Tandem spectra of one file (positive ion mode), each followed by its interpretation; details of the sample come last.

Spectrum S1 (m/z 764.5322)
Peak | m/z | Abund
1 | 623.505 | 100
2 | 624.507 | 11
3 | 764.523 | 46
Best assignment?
Ion formula C43H75NO8P+; adduct and structure open. Likely class: Glycerophospholipids. (p = 0.98). Observed at 375 s.
Annotated peaks: 764.523 C43H75NO8P+ precursor; 623.505 C41H67O4+

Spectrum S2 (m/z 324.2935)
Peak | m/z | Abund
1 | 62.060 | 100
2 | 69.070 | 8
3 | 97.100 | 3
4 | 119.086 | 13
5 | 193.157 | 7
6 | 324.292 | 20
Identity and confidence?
[M+H]+ of NAE 18:2, C20H37NO2 (rule-based lipid annotation). Observed at 226 s.
Annotated peaks: 324.292 C20H38NO2+ precursor; 119.086 C9H11+; 69.070 C5H9+; 62.060 C2H8NO+

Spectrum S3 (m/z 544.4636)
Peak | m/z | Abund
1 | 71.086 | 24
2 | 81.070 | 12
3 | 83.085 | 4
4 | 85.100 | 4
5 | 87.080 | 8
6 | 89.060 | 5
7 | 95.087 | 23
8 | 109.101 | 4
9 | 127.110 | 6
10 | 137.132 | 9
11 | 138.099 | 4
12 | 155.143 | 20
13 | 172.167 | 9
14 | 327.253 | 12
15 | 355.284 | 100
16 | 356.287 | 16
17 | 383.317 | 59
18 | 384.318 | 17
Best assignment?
C31H62NO6+; most likely C31H58O6 as [M+NH4]+. No structure assigned. Likely class: Glycerolipids. (p = 0.97). Observed at 373 s.
Annotated peaks: 383.317 C23H43O4+; 355.284 C21H39O4+; 327.253 C19H35O4+; 155.143 C10H19O+; 137.132 C10H17+; 109.101 C8H13+; 87.080 C5H11O+; 83.085 C6H11+; 81.070 C6H9+; 71.086 C5H11+

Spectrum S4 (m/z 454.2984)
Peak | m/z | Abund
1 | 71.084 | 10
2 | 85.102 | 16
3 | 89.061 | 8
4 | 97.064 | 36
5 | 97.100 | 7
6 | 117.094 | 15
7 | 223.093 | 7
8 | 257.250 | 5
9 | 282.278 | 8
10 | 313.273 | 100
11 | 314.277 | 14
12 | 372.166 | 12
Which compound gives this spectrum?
Lipid: LPE 16:0 (C21H44NO7P, [M+H]+). Observed at 221 s.
Annotated peaks: 313.273 C19H37O3+; 282.278 C18H36NO+; 97.100 C7H13+; 97.064 C6H9O+; 89.061 C4H9O2+; 85.102 C6H13+

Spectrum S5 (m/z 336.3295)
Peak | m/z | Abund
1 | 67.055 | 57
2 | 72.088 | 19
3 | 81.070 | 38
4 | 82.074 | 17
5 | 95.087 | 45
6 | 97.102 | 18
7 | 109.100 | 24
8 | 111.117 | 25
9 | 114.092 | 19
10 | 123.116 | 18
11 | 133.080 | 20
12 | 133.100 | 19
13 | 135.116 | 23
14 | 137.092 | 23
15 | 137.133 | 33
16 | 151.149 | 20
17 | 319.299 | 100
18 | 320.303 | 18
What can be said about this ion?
Ion formula C22H42NO+; adduct and structure open. (p = 0.99). Observed at 241 s.
Annotated peaks: 319.299 C22H39O+; 151.149 C11H19+; 137.133 C10H17+; 135.116 C10H15+; 123.116 C9H15+; 114.092 C6H12NO+; 111.117 C8H15+; 109.100 C8H13+; 97.102 C7H13+; 81.070 C6H9+; 67.055 C5H7+

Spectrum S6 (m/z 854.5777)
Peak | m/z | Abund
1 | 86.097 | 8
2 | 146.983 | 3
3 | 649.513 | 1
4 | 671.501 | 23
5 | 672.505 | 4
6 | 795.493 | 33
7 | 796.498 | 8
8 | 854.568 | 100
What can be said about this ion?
C48H82NNaO8P+; most likely C48H82NO8P as [M+Na]+. No structure assigned. Likely class: Glycerophospholipids. (p = 0.97). Observed at 371 s.
Annotated peaks: 854.568 C48H82NNaO8P+ precursor; 795.493 C45H73NaO8P+; 86.097 C5H12N+

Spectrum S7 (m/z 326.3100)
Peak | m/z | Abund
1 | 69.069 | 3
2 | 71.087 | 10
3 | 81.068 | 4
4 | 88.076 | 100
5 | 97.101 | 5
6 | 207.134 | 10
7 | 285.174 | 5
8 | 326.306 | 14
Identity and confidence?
Ion formula C20H40NO2+; adduct and structure open. (p = 1.00). Observed at 263 s.
Structure candidates for C20H39NO2 [M+H]+, most likely first: 1-morpholin-4-ylhexadecan-1-one, CCCCCCCCCCCCCCCC(=O)N1CCOCC1 (0.10); other (0.90)
Annotated peaks: 326.306 C20H40NO2+ precursor; 97.101 C7H13+; 88.076 C4H10NO+

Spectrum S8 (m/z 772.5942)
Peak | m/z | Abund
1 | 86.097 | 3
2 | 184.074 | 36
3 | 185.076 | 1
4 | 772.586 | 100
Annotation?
Ion formula C43H83NO8P+; adduct and structure open. Likely class: Glycerophospholipids. (p = 1.00). Observed at 386 s.
Annotated peaks: 772.586 C43H83NO8P+ precursor; 184.074 C5H15NO4P+; 86.097 C5H12N+

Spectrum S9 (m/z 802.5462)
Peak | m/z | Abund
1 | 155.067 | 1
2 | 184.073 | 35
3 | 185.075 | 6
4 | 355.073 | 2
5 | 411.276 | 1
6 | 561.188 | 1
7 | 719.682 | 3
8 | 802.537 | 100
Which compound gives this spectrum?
Fragments are those of a phosphatidylcholine. Mass fits PC 38:8, C46H76NO8P, as [M+H]+. Observed at 335 s.
Annotated peaks: 802.537 C46H77NO8P+ precursor; 184.073 C5H15NO4P+

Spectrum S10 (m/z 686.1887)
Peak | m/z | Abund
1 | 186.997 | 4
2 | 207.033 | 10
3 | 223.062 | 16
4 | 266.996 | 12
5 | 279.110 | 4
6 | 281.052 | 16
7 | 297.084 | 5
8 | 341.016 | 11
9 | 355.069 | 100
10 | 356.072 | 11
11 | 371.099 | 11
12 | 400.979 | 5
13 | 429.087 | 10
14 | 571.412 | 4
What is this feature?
No annotation. Observed at 336 s.

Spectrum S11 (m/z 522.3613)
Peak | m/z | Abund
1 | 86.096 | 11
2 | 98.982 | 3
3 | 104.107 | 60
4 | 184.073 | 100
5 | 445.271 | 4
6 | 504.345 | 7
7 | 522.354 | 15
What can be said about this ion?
lysophosphatidylcholine; LPC 18:1; C26H52NO7P; [M+H]+. Observed at 219 s.
Annotated peaks: 522.354 C26H53NO7P+ precursor; 504.345 C26H51NO6P+; 184.073 C5H15NO4P+; 104.107 C5H14NO+; 86.096 C5H12N+

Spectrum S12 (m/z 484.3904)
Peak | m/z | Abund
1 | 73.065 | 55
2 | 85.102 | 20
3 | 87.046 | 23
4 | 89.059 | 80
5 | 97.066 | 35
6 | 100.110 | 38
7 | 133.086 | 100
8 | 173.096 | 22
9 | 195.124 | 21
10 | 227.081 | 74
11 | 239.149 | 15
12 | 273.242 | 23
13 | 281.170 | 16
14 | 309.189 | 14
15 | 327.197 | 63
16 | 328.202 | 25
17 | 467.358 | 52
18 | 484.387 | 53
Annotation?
Ion formula C24H54NO8+; adduct and structure open. Likely class: Organooxygen compounds. (p = 1.00). Observed at 306 s.
Annotated peaks: 484.387 C24H54NO8+ precursor; 467.358 C24H51O8+; 239.149 C10H23O6+; 195.124 C11H17NO2+•; 173.096 C12H13O+; 133.086 C6H13O3+; 89.059 C4H9O2+; 85.102 C6H13+; 73.065 C4H9O+

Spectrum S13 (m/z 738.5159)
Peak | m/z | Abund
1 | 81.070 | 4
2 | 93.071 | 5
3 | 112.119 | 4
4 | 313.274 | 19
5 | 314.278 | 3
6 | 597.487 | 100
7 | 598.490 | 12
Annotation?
Fragments are those of a phosphatidylethanolamine. Mass fits PE 36:5, C41H72NO8P, as [M+H]+. Observed at 369 s.
Annotated peaks: 597.487 C39H65O4+; 313.274 C19H37O3+; 93.071 C7H9+; 81.070 C6H9+

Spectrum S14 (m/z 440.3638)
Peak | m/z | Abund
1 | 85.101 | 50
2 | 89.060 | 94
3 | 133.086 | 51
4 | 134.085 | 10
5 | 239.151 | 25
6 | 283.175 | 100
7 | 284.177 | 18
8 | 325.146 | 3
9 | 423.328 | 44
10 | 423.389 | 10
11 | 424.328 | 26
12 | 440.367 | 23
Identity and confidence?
Ion formula C22H50NO7+; adduct and structure open. Likely class: Organooxygen compounds. (p = 1.00). Observed at 236 s.
Annotated peaks: 424.328 C21H46NO7+; 423.328 C22H47O7+; 283.175 C12H27O7+; 133.086 C6H13O3+; 89.060 C4H9O2+; 85.101 C6H13+

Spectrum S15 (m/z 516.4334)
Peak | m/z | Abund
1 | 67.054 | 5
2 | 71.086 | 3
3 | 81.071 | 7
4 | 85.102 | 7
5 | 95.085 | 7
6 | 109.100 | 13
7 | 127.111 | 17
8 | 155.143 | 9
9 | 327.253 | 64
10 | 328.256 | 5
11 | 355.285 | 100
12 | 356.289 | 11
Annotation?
C29H58NO6+; most likely C29H54O6 as [M+NH4]+. No structure assigned. Likely class: Glycerolipids. (p = 0.96). Observed at 354 s.
Annotated peaks: 355.285 C21H39O4+; 327.253 C19H35O4+; 155.143 C10H19O+; 127.111 C8H15O+; 109.100 C8H13+; 95.085 C7H11+; 85.102 C6H13+; 81.071 C6H9+; 67.054 C5H7+

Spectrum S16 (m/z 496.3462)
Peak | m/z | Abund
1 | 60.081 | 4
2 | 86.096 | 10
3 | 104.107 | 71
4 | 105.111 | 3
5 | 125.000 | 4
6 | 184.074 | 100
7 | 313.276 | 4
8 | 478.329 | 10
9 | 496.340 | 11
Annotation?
Level 3: LPC 16:0 | C24H50NO7P | [M+H]+. The spectrum gives chain length, not branching or attachment site. Observed at 215 s.
Annotated peaks: 496.340 C24H51NO7P+ precursor; 478.329 C24H49NO6P+; 184.074 C5H15NO4P+; 104.107 C5H14NO+; 86.096 C5H12N+

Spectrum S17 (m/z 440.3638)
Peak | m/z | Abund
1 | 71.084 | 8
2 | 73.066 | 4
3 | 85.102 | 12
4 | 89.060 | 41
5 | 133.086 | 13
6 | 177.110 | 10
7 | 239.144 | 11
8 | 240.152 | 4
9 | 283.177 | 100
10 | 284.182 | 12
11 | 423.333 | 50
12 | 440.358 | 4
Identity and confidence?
Ion formula C22H50NO7+; adduct and structure open. Likely class: Organooxygen compounds. Possibly formed in the source. (p = 1.00). Observed at 377 s.
Annotated peaks: 440.358 C22H50NO7+ precursor; 423.333 C22H47O7+; 283.177 C12H27O7+; 133.086 C6H13O3+; 89.060 C4H9O2+; 85.102 C6H13+; 73.066 C4H9O+

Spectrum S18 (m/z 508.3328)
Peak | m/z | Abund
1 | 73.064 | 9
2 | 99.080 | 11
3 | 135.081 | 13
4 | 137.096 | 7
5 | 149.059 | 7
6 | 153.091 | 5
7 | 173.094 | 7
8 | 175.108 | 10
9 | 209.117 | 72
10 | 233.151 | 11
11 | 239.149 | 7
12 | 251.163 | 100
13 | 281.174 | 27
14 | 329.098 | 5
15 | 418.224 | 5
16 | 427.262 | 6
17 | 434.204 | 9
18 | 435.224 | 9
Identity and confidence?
C28H46NO7+; most likely C28H42O7 as [M+NH4]+. No structure assigned. Likely class: Benzene and substituted derivatives. (p = 0.94). Observed at 179 s.
Annotated peaks: 281.174 C16H25O4+; 251.163 C15H23O3+; 239.149 C10H23O6+; 209.117 C12H17O3+; 153.091 C9H13O2+; 149.059 C9H9O2+; 137.096 C9H13O+; 135.081 C9H11O+; 99.080 C6H11O+; 73.064 C4H9O+

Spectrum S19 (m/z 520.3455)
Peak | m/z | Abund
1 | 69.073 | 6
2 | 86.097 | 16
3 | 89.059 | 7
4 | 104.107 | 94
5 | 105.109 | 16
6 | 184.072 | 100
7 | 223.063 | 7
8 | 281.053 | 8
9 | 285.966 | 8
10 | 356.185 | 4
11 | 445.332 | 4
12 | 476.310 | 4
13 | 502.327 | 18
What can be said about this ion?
LPC 18:2, C26H50NO7P, [M+H]+; lysophosphatidylcholine by its class-specific fragments. Observed at 208 s.
Annotated peaks: 502.327 C26H49NO6P+; 184.072 C5H15NO4P+; 104.107 C5H14NO+

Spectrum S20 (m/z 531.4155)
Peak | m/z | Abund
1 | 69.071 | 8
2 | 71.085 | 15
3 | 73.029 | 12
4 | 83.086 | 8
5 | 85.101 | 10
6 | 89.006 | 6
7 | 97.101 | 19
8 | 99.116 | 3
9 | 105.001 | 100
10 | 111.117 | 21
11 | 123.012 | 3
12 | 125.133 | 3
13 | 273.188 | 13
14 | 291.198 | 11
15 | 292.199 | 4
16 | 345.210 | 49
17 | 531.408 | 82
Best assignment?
C30H59O5S+; most likely C30H58O5S as [M+H]+. No structure assigned. Likely class: Carboxylic acids and derivatives. (p = 0.96). Observed at 351 s.
Structure candidates for C30H58O5S [M+H]+, most likely first: Didodecyl 3,3'-sulphinylbispropionate, CCCCCCCCCCCCOC(=O)CC[S+]([O-])CCC(=O)OCCCCCCCCCCCC (0.44); CCCCCCCCCCCCOC(=O)CCSCCC(=O)OCCCCCCC(O)CCCCC (0.04); CCCCCCCCCCCCOC(=O)CCSCC(O)C(=O)OCCCCCCCCCCCC (0.03); CCCCCCCCCCCCOC(=O)CCSCCC(=O)OCCCCCCCCCCCCO (in silico) (0.03); other (0.46)
Annotated peaks: 531.408 C30H59O5S+ precursor; 345.210 C18H33O4S+; 291.198 C15H31O3S+; 273.188 C15H29O2S+; 111.117 C8H15+; 105.001 C3H5O2S+; 97.101 C7H13+; 89.006 C3H5OS+; 85.101 C6H13+; 83.086 C6H11+; 73.029 C3H5O2+; 71.085 C5H11+; 69.071 C5H9+

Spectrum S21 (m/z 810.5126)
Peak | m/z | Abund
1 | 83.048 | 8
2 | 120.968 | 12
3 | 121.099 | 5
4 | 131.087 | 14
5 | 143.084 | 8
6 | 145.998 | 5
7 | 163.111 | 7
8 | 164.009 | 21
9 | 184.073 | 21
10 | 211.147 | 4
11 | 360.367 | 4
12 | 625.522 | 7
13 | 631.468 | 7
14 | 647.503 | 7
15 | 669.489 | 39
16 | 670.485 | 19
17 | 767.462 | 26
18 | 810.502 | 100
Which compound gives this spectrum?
Ion formula C45H74NNaO8P+; adduct and structure open. Likely class: Glycerophospholipids. (p = 0.96). Observed at 363 s.
Annotated peaks: 810.502 C45H74NNaO8P+ precursor; 767.462 C43H69NaO8P+; 670.485 C44H64NO4+; 211.147 C16H19+; 163.111 C11H15O+; 145.998 C2H6NNaO3P+; 120.968 C2H2O4P+; 83.048 C3H8NaO+

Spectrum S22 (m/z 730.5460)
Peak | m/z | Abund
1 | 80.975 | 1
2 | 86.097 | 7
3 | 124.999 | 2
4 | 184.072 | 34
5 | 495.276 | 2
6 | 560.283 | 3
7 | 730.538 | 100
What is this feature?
PC 32:2, C40H76NO8P, [M+H]+; phosphatidylcholine by its class-specific fragments. Observed at 359 s.
Annotated peaks: 730.538 C40H77NO8P+ precursor; 184.072 C5H15NO4P+; 124.999 C2H6O4P+; 86.097 C5H12N+

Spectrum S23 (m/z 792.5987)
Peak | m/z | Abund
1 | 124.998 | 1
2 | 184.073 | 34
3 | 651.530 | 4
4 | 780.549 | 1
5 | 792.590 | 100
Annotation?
Lipid: PC O-38:6 (C46H82NO7P, [M+H]+). Observed at 382 s.
Annotated peaks: 792.590 C46H83NO7P+ precursor; 184.073 C5H15NO4P+

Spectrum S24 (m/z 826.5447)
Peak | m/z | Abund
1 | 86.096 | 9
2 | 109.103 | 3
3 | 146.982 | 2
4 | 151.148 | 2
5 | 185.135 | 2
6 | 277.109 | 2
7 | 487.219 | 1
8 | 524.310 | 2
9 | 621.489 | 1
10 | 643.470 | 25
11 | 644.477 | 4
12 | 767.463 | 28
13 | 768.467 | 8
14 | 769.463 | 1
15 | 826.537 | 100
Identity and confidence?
C46H78NNaO8P+; most likely C46H78NO8P as [M+Na]+. No structure assigned. Likely class: Glycerophospholipids. (p = 0.95). Observed at 349 s.
Annotated peaks: 826.537 C46H78NNaO8P+ precursor; 767.463 C43H69NaO8P+; 151.148 C11H19+; 146.982 C2H5NaO4P+; 86.096 C5H12N+

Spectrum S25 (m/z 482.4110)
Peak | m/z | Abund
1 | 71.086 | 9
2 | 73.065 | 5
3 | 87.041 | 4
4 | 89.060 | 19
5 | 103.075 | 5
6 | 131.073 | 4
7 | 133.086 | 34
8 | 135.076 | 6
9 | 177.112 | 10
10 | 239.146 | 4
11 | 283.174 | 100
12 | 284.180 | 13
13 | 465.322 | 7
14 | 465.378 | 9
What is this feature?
C25H56NO7+; most likely C25H52O7 as [M+NH4]+. No structure assigned. Likely class: Organooxygen compounds. (p = 0.90). Observed at 218 s.
Structure candidates for C25H52O7 [M+NH4]+, most likely first: CCCCCCCCCCCCCOCCOCCOCCOCCOCCOCCO (0.19); CCCCCCCCCCCC(C)OCCOCCOCCOCCOCCOCCO (in silico) (0.10); other (0.71)
Annotated peaks: 465.378 C25H53O7+; 283.174 C12H27O7+; 103.075 C5H11O2+; 73.065 C4H9O+; 71.086 C5H11+

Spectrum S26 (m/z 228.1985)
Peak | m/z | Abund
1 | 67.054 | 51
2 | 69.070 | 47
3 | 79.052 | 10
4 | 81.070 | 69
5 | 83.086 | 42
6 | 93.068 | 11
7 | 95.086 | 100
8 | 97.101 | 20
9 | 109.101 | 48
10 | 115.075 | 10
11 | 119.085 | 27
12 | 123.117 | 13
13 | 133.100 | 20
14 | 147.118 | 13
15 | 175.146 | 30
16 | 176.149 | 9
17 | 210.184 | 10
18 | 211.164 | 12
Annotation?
C13H26NO2+; most likely C13H25NO2 as [M+H]+. No structure assigned. (p = 0.84). Observed at 258 s.
Annotated peaks: 210.184 C13H24NO+; 147.118 C11H15+; 133.100 C10H13+; 123.117 C9H15+; 119.085 C9H11+; 115.075 C6H11O2+; 109.101 C8H13+; 97.101 C7H13+; 95.086 C7H11+; 83.086 C6H11+; 81.070 C6H9+; 69.070 C5H9+; 67.054 C5H7+

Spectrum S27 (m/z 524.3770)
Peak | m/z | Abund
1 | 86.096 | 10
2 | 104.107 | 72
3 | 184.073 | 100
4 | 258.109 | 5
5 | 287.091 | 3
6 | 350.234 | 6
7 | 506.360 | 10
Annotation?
LPC 18:0, C26H54NO7P, [M+H]+; lysophosphatidylcholine by its class-specific fragments. Observed at 248 s.
Annotated peaks: 506.360 C26H53NO6P+; 258.109 C8H21NO6P+; 184.073 C5H15NO4P+; 104.107 C5H14NO+; 86.096 C5H12N+

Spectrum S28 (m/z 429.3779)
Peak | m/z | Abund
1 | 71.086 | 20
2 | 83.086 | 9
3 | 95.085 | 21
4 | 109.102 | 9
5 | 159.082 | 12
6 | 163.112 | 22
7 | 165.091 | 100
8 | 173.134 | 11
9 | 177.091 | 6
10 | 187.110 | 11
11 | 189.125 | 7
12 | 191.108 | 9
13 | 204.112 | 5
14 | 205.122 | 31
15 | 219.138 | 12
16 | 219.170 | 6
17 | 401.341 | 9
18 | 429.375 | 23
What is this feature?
Ion formula C29H49O2+; adduct and structure open. Likely class: Prenol lipids. (p = 0.99). Observed at 354 s.
Structure candidates, most likely first: Cc1c(C)c2c(c(C)c1O)C=CC(C)(CCCC(C)CCCC(C)CCCC(C)C)O2 as [M+H]+ (0.12); Tocopherylquinone, CC1=C(C)C(=O)C(CCC(C)(O)CCCC(C)CCCC(C)CCCC(C)C)=C(C)C1=O as [M+H-H2O]+ (0.09); Cc1c(C)c2c(c(C)c1O)CCC(C)(CCCC(C)CCCC(C)CCCC(C)(C)O)O2 as [M+H-H2O]+ (0.04); 13-hydroxy-alpha-tocopherol, Cc1c(C)c2c(c(C)c1O)CCC(C)(CCCC(C)CCCC(C)CCCC(C)CO)O2 as [M+H-H2O]+ (0.03); other (0.72)
Annotated peaks: 429.375 C29H49O2+ precursor; 401.341 C27H45O2+; 219.138 C14H19O2+; 205.122 C13H17O2+; 191.108 C12H15O2+; 177.091 C11H13O2+; 165.091 C10H13O2+; 163.112 C11H15O+; 95.085 C7H11+; 83.086 C6H11+; 71.086 C5H11+

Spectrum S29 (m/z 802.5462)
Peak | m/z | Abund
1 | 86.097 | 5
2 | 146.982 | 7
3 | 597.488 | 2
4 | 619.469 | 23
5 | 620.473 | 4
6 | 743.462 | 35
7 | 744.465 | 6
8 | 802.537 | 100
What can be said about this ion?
C44H78NNaO8P+; most likely C44H78NO8P as [M+Na]+. No structure assigned. Likely class: Glycerophospholipids. (p = 0.94). Observed at 363 s.
Annotated peaks: 802.537 C44H78NNaO8P+ precursor; 743.462 C41H69NaO8P+; 146.982 C2H5NaO4P+; 86.097 C5H12N+

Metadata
Mass spectrometer: 6560 Q-TOF LC/MS
Study design: Untargeted LC-HRMS lipidomics platform applied to zebrafish liver tissue.
Run type: pooled QC
Project: Lipidomics of zebrafish liver tissues
MassIVE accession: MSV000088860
